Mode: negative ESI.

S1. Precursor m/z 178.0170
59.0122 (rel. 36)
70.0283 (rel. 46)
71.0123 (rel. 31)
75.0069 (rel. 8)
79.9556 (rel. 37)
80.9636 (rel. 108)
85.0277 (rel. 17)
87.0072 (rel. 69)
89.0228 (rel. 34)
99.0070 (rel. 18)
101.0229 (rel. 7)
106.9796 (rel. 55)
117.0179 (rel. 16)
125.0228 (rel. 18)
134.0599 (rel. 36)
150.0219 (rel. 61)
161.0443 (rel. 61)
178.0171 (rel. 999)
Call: Likely formula C5H9NO4S ([M-H]-, ion C5H8NO4S-). Likely class: Organic sulfonic acids and derivatives. Estimated probability 0.99. It comes off at 1.8 min. CE 30.
Structure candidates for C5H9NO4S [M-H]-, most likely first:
  O=CC=CNCCS(=O)(=O)O (in silico), p=0.07
  2-(prop-2-enoylamino)ethanesulfonic acid, C=CC(=O)NCCS(=O)(=O)O, p=0.05
  1-(prop-2-enoylamino)ethanesulfonic acid, C=CC(=O)NC(C)S(=O)(=O)O, p=0.05
  C=CN(C=O)CCS(=O)(=O)O (in silico), p=0.04
  something else, p=0.79
Peak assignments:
  59.0122 = C2H3O2-
  70.0283 = C3H4NO-
  71.0123 = C3H3O2-
  75.0069 = C2H3O3-
  80.9636 = HO3S- (loss of C5H7NO)
  85.0277 = C4H5O2- (loss of CH3NO2S)
  87.0072 = C3H3O3- (loss of C2H5NOS)
  89.0228 = C3H5O3- (loss of C2H3NOS)
  99.0070 = C4H3O3- (loss of CH5NOS)
  101.0229 = C4H5O3- (loss of CH3NOS)
  106.9796 = C2H3O3S- (loss of C3H5NO)
  117.0179 = C4H5O4- (loss of CH3NS)
  150.0219 = C4H8NO3S- (loss of CO)
  178.0171 = precursor

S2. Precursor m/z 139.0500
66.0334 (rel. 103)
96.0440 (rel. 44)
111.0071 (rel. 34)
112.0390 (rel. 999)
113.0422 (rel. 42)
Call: Composition C6H7N2O2-; not identified further. Estimated probability 0.92. It comes off at 1.8 min. CE 30.
Peak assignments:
  66.0334 = C4H4N- (loss of C2H3NO2)
  96.0440 = C5H6NO- (loss of HNCO)
  112.0390 = C5H6NO2- (loss of HCN)

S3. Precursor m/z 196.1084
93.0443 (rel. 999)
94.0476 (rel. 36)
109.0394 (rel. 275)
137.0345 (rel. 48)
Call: Likely formula C9H15N3O2 ([M-H]-, ion C9H14N3O2-). Likely class: Carboxylic acids and derivatives. Estimated probability 0.96. It comes off at 1.8 min. CE 30.
Structure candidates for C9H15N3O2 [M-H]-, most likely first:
  Hercynine, C[N+](C)(C)C(Cc1cnc[nH]1)C(=O)[O-], p=0.49
  something else, p=0.51
Peak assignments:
  93.0443 = C5H5N2-
  109.0394 = C5H5N2O- (loss of C4H9NO)
  137.0345 = C6H5N2O2- (loss of C3H9N)

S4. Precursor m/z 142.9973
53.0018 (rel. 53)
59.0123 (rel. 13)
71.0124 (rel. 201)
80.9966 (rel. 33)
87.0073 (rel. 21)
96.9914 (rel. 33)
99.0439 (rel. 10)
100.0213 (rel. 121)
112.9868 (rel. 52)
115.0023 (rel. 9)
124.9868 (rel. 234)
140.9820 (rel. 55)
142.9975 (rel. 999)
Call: Composition C5H3O5-; not identified further. Estimated probability 1.00. It comes off at 1.8 min. CE 30.
Peak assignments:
  53.0018 = C3HO- (loss of C2H2O4)
  59.0123 = C2H3O2- (loss of C3O3)
  71.0124 = C3H3O2- (loss of C2O3)
  80.9966 = C4HO2- (loss of CH2O3)
  87.0073 = C3H3O3- (loss of C2O2)
  96.9914 = C4HO3- (loss of CH2O2)
  112.9868 = C4HO4- (loss of CH2O)
  142.9975 = precursor

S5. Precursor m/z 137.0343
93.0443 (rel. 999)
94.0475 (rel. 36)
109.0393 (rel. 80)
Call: Likely formula C6H6N2O2 ([M-H]-, ion C6H5N2O2-). Estimated probability 0.94. It comes off at 1.8 min. CE 30.
Structure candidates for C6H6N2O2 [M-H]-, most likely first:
  2-aminonicotinic acid, Nc1ncccc1C(=O)O, p=0.33
  4-aminonicotinic acid, Nc1ccncc1C(=O)O, p=0.06
  something else, p=0.61
Peak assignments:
  93.0443 = C5H5N2- (loss of CO2)
  109.0393 = C5H5N2O- (loss of CO)

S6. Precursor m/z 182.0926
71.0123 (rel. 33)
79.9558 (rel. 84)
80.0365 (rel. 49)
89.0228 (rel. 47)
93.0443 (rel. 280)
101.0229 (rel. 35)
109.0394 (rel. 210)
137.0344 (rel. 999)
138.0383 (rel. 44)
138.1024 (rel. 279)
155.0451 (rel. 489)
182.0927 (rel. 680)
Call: Likely formula C8H13N3O2 ([M-H]-, ion C8H12N3O2-). Likely class: Carboxylic acids and derivatives. Estimated probability 0.99. It comes off at 1.8 min. CE 30.
Structure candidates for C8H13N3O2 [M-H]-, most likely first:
  2-(dimethylamino)-3-(1H-imidazol-5-yl)propanoic acid, CN(C)C(Cc1cnc[nH]1)C(=O)O, p=0.41
  2-(ethylamino)-3-(1H-imidazol-5-yl)propanoic acid, CCNC(Cc1cnc[nH]1)C(=O)O, p=0.19
  something else, p=0.40
Peak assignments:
  93.0443 = C5H5N2- (loss of C3H7NO2)
  109.0394 = C5H5N2O- (loss of C3H7NO)
  137.0344 = C6H5N2O2- (loss of C2H7N)
  138.1024 = C7H12N3- (loss of CO2)
  182.0927 = precursor

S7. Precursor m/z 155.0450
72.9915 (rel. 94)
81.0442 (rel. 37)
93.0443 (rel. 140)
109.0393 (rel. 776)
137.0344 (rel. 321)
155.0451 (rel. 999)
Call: Composition C6H7N2O3-; not identified further. Likely class: Azoles. Estimated probability 1.00. It comes off at 1.8 min. CE 30.
Peak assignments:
  72.9915 = C2HO3- (loss of C4H6N2)
  81.0442 = C4H5N2- (loss of C2H2O3)
  93.0443 = C5H5N2- (loss of CH2O3)
  109.0393 = C5H5N2O- (loss of CH2O2)
  137.0344 = C6H5N2O2- (loss of H2O)
  155.0451 = precursor

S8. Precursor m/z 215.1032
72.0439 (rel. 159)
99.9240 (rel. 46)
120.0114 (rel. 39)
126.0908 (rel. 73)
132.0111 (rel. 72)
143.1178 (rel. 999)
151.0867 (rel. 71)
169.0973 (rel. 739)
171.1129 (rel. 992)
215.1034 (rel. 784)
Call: Tentative composition C9H15N2O4-. Estimated probability 0.73. It comes off at 1.8 min. CE 30.
Peak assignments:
  72.0439 = C3H6NO-
  126.0908 = C7H12NO- (loss of C2H3NO3)
  143.1178 = C7H15N2O- (loss of C2O3)
  151.0867 = C8H11N2O- (loss of CH2O2 + H2O)
  169.0973 = C8H13N2O2- (loss of CH2O2)
  171.1129 = C8H15N2O2- (loss of CO2)
  215.1034 = precursor

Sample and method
Sample origin: Mus musculus
MS platform: Thermo Q Exactive Orbitrap
Study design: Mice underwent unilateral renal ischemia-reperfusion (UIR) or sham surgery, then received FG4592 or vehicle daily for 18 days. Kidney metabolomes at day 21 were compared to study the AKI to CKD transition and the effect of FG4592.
Treatment: sham surgery
Time: day 21 after surgery
Strain: C57BL/6
Method: negative mode
Material: kidney
Data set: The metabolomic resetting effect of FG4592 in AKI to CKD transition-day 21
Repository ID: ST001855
